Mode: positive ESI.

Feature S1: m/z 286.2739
- 268.263 [100] <C17H34NO+ (H2O lost)>
- 286.274 [76] <C17H36NO2+ precursor>
- 86.060 [57] <C4H8NO+>
- 262.928 [18]
- 100.076 [17] <C5H10NO+>
- 57.071 [17] <C4H9+>
- 58.066 [10] <C3H8N+>
- 71.086 [8] <C5H11+>
- 252.944 [8]
- 280.939 [7]
- 234.934 [6]
- 104.071 [5] <C4H10NO2+>
- 85.102 [5] <C6H13+>
Ion C17H36NO2+, likely [M+H]+ of C17H35NO2; structure open. Eluted at 5.5 min.

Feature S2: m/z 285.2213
- 227.179 [100] <C17H23+ (C3H6O lost)>
- 83.050 [88] <C5H7O+>
- 93.070 [49] <C7H9+>
- 107.086 [45] <C8H11+>
- 105.070 [42] <C8H9+>
- 81.070 [40] <C6H9+>
- 119.086 [38] <C9H11+>
- 285.225 [37] <C20H29O+ precursor>
- 91.054 [35] <C7H7+>
- 133.101 [32] <C10H13+>
- 95.086 [31] <C7H11+>
- 145.101 [29] <C11H13+>
- 147.117 [28] <C11H15+>
- 135.117 [23] <C10H15+>
Composition C20H29O+; not identified further. Eluted at 5.6 min.

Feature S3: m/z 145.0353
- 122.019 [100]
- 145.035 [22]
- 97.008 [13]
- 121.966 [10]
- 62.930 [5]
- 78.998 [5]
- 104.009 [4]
Not annotated. Eluted at 5.9 min.

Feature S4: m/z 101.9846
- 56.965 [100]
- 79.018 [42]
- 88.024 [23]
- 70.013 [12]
Not annotated. Eluted at 6.0 min.

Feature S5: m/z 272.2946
- 272.294 [100] <C17H38NO+ precursor>
- 62.061 [21] <C2H8NO+>
- 57.071 [18] <C4H9+>
- 71.086 [10] <C5H11+>
- 85.102 [5] <C6H13+>
Ion C17H38NO+, likely [M+H]+ of C17H37NO; structure open. Eluted at 6.1 min.
Chance of each structure for C17H37NO [M+H]+: CCCCCCCCCCCCCC(C)NCCO (in silico) 12%; 2-pentadecoxyethanamine, CCCCCCCCCCCCCCCOCCN 10%; none of these 78%

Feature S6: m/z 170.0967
- 170.096 [100] <C12H12N+ precursor>
- 93.058 [26] <C6H7N+•>
- 92.050 [18] <C6H6N+ (C6H6 lost)>
- 128.951 [13]
- 87.956 [12]
- 146.961 [6]
- 86.956 [3]
- 86.964 [1]
- 153.070 [1] <C12H9+ (NH3 lost)>
- 88.969 [1]
- 105.967 [1]
- 55.935 [1]
- 158.188 [1]
Composition C12H12N+; not identified further. Eluted at 6.2 min.

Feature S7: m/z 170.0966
- 170.096 [100] <C12H12N+ precursor>
- 93.058 [27] <C6H7N+•>
- 92.050 [19] <C6H6N+ (C6H6 lost)>
- 87.956 [14]
- 128.951 [9]
- 146.961 [4]
- 86.956 [2]
- 105.966 [2]
- 86.964 [2]
- 55.935 [1]
- 134.878 [1]
Composition C12H12N+; not identified further. Eluted at 6.4 min.

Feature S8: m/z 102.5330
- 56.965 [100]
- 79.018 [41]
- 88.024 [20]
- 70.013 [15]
No annotation. Eluted at 6.6 min.

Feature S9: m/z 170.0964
- 170.096 [100] <C12H12N+ precursor>
- 93.058 [23] <C6H7N+•>
- 92.050 [18] <C6H6N+ (C6H6 lost)>
- 128.951 [9]
- 87.956 [9]
- 146.961 [2]
- 55.935 [2]
- 56.965 [2]
- 153.069 [2] <C12H9+ (NH3 lost)>
- 86.964 [1]
Composition C12H12N+; not identified further. Likely class: Benzene and substituted derivatives. Eluted at 6.6 min.

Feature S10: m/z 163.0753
- 105.034 [100] <C7H5O+ (C3H6O lost)>
- 140.030 [22]
- 163.075 [21] <C10H11O2+ precursor>
Composition C10H11O2+; not identified further. Eluted at 6.7 min.
Chance of each structure: 3-hydroxypropyl benzoate, O=C(OCCCO)c1ccccc1 as [M+H-H2O]+ 5%; Benzoylacetone, CC(=O)CC(=O)c1ccccc1 as [M+H]+ 5%; Allyl benzoate, C=CCOC(=O)c1ccccc1 as [M+H]+ 4%; none of these 86%

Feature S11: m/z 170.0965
- 170.096 [100] <C12H12N+ precursor>
- 93.058 [28] <C6H7N+•>
- 92.050 [17] <C6H6N+ (C6H6 lost)>
- 87.956 [9]
- 128.950 [9]
- 71.000 [4]
- 146.961 [4]
- 55.935 [1]
- 65.039 [1] <C5H5+>
Composition C12H12N+; not identified further. Eluted at 6.8 min.

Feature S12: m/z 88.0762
- 88.076 [100] <C4H10NO+ precursor>
- 70.066 [29] <C4H8N+ (H2O lost)>
- 71.049 [3] <C4H7O+ (NH3 lost)>
- 71.013 [3]
- 51.001 [2]
- 71.086 [1]
Ion C4H10NO+, likely [M+H]+ of C4H9NO; structure open. Eluted at 6.9 min.
Chance of each structure for C4H9NO [M+H]+: 3-iminobutan-2-ol, CC(=N)C(C)O 13%; 4-iminobutan-2-ol, CC(O)CC=N 8%; 4-iminobutan-1-ol, N=CCCCO 5%; none of these 74%

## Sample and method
MS platform: Q Exactive Plus
Extract: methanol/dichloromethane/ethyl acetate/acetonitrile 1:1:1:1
Material: backyard soil
Setting: city: Collegeville
Method: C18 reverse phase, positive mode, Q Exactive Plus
State: PA
Title: Universtiy of Oklahoma USA soils 2019
